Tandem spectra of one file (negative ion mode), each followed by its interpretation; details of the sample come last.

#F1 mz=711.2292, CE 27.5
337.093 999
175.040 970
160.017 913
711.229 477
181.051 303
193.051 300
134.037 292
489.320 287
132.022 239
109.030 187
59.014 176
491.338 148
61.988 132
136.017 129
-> Composition C36H39O15-; not identified further. (p = 0.99).

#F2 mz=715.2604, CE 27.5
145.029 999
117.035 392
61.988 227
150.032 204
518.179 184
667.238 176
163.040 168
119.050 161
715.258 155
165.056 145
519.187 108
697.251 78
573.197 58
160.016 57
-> Composition C36H43O15-; not identified further. (p = 1.00).

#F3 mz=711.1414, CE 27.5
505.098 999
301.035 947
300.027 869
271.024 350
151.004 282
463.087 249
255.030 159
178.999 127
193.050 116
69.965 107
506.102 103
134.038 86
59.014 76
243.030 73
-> Likely formula C30H32O20 ([M-H]-, ion C30H31O20-). (p = 0.98).
Structure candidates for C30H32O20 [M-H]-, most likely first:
- O=C(O)CC(=O)OCC1OC(Oc2c(-c3ccc(OC4OC(CO)C(O)C(O)C4O)c(O)c3)oc3cc(O)cc(O)c3c2=O)C(O)C(O)C1O (12%)
- O=C(O)CC(=O)OCC1OC(Oc2cc(-c3oc4cc(O)cc(O)c4c(=O)c3OC3OC(CO)C(O)C(O)C3O)ccc2O)C(O)C(O)C1O (in silico) (6%)
- not listed (82%)

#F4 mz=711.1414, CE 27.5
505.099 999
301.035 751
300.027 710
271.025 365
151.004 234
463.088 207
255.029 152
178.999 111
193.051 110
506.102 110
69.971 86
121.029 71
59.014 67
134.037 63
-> Likely formula C30H32O20 ([M-H]-, ion C30H31O20-). (p = 0.97).
Structure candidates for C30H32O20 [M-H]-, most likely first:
- O=C(O)CC(=O)OCC1OC(Oc2c(-c3ccc(OC4OC(CO)C(O)C(O)C4O)c(O)c3)oc3cc(O)cc(O)c3c2=O)C(O)C(O)C1O (12%)
- O=C(O)CC(=O)OCC1OC(Oc2cc(-c3oc4cc(O)cc(O)c4c(=O)c3OC3OC(CO)C(O)C(O)C3O)ccc2O)C(O)C(O)C1O (in silico) (6%)
- not listed (82%)

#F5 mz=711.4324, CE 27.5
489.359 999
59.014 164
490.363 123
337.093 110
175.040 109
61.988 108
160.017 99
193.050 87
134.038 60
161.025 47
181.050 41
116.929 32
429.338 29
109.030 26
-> Composition C38H63O12-; not identified further. (p = 0.98).

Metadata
Study organism: Rosa multiflora
Acquired on: Q Exactive
Data set: Reference metabolome of Rosa multiflora, several tissues, redundant spectra removed
